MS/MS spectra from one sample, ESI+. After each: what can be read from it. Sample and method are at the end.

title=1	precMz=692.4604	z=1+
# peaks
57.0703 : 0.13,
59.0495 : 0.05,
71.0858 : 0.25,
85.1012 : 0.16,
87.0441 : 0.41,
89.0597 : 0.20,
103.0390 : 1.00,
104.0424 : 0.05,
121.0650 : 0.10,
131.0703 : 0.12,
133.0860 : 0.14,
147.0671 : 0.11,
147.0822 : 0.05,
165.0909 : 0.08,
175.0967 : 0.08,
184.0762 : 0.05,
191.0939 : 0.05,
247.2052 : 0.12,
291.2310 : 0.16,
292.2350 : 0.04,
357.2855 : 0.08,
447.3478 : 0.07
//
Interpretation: Likely formula C35H62O12 ([M+NH4]+, ion C35H66NO12+). Elutes at 5.4 min.
Ranked candidates for C35H62O12 [M+NH4]+: 48% CCCCCCCCCc1ccc(OCCOCCOCCOCCOCCOCCOCCOCCOCCOCC(=O)O)cc1; 7% CCC(C)CCC(CC)c1ccc(OCCOCCOCCOCCOCCOCCOCCOCCOCCOCC(=O)O)cc1; 45% other
Peak formulas, by exact mass: 57.0703 = C4H9+; 59.0495 = C3H7O+; 71.0858 = C5H11+; 85.1012 = C6H13+; 87.0441 = C4H7O2+; 89.0597 = C4H9O2+; 103.0390 = C4H7O3+; 121.0650 = C8H9O+; 131.0703 = C6H11O3+; 133.0860 = C6H13O3+; 165.0909 = C10H13O2+; 175.0967 = C8H15O4+; 184.0762 = C12H10NO+; 247.2052 = C17H27O+; 291.2310 = C19H31O2+

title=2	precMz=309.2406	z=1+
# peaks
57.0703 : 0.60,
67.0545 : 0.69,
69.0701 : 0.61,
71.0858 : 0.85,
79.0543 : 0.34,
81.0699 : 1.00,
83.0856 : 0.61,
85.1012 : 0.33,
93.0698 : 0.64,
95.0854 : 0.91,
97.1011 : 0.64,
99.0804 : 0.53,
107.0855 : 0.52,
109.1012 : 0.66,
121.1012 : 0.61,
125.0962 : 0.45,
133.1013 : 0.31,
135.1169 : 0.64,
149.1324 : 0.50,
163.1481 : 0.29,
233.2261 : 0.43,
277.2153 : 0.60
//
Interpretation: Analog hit: FA 18:2;O | [M+H]+ | delta +12.0000 | +C. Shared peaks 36, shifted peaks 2. Ion C19H33O3+, neutral C19H32O3. The scaffold is a hypothesis. Elutes at 5.4 min.
Peak formulas, by exact mass: 57.0703 = C4H9+; 67.0545 = C5H7+; 69.0701 = C5H9+; 71.0858 = C5H11+; 79.0543 = C6H7+; 81.0699 = C6H9+; 83.0856 = C6H11+; 85.1012 = C6H13+; 93.0698 = C7H9+; 95.0854 = C7H11+; 97.1011 = C7H13+; 99.0804 = C6H11O+; 107.0855 = C8H11+; 109.1012 = C8H13+; 121.1012 = C9H13+; 125.0962 = C8H13O+; 133.1013 = C10H13+; 135.1169 = C10H15+; 149.1324 = C11H17+; 163.1481 = C12H19+

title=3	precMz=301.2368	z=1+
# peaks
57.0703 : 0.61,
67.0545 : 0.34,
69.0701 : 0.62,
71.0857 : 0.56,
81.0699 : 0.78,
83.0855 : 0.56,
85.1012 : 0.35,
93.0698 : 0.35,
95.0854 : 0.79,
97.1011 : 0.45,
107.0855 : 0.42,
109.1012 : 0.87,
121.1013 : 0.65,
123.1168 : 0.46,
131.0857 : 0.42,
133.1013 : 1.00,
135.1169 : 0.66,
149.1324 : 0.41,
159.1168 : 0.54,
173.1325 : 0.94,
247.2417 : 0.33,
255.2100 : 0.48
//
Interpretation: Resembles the [M+H]+ spectrum of MG 16:1 (m/z 329.2686); the precursor differs by -C2H4. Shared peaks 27, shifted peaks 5. Likely C17H32O4, observed as [M+H]+. The link is tentative. Elutes at 5.5 min.
Peak formulas, by exact mass: 57.0703 = C4H9+; 67.0545 = C5H7+; 69.0701 = C5H9+; 71.0857 = C5H11+; 81.0699 = C6H9+; 83.0855 = C6H11+; 85.1012 = C6H13+; 93.0698 = C7H9+; 95.0854 = C7H11+; 97.1011 = C7H13+; 107.0855 = C8H11+; 109.1012 = C8H13+; 121.1013 = C9H13+; 123.1168 = C9H15+; 131.0857 = C10H11+; 133.1013 = C10H13+; 135.1169 = C10H15+; 149.1324 = C11H17+; 159.1168 = C12H15+

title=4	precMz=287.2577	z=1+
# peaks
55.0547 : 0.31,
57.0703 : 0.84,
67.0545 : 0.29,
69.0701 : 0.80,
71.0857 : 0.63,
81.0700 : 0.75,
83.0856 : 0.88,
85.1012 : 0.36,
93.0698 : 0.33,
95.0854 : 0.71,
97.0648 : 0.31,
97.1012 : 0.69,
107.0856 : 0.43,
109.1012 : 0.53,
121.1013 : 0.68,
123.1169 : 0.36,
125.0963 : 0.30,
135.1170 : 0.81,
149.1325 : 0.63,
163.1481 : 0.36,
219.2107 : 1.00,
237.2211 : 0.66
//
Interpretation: Level 3: related to the [M+H]+ ion of 16-hydroxypalmitic acid, O=C(O)CCCCCCCCCCCCCCCO, with +CH2 (+14.0157 Da). 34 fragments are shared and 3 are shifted. Formula C17H34O3, [M+H]+. Suggests one more CH2 (methylated form or homolog). Elutes at 5.6 min.
Peak formulas, by exact mass: 55.0547 = C4H7+; 57.0703 = C4H9+; 67.0545 = C5H7+; 69.0701 = C5H9+; 71.0857 = C5H11+; 81.0700 = C6H9+; 83.0856 = C6H11+; 85.1012 = C6H13+; 93.0698 = C7H9+; 95.0854 = C7H11+; 97.0648 = C6H9O+; 97.1012 = C7H13+; 107.0856 = C8H11+; 109.1012 = C8H13+; 121.1013 = C9H13+; 123.1169 = C9H15+; 125.0963 = C8H13O+; 135.1170 = C10H15+; 149.1325 = C11H17+; 219.2107 = C16H27+ (CH8O3 lost); 237.2211 = C16H29O+ (CH6O2 lost)

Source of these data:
Source: Mus musculus
Acquired on: Q-Exactive
Preparation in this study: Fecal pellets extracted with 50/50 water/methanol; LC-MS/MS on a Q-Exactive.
Medium: high-fat diet
Cage: 6
Material: feces
Setting: In chamber
Dose: 6 weeks
Latitude and longitude as deposited: 32.84 N, 117.26 W
Time: collection 13
Treatment: intermittent hypoxia (IHH)
Genotype: LDLR knockout
Extract: 50/50 water/methanol
Title: Mouse Fecal Metabolites
Keywords: Mouse, Fecal, Feces
Accession: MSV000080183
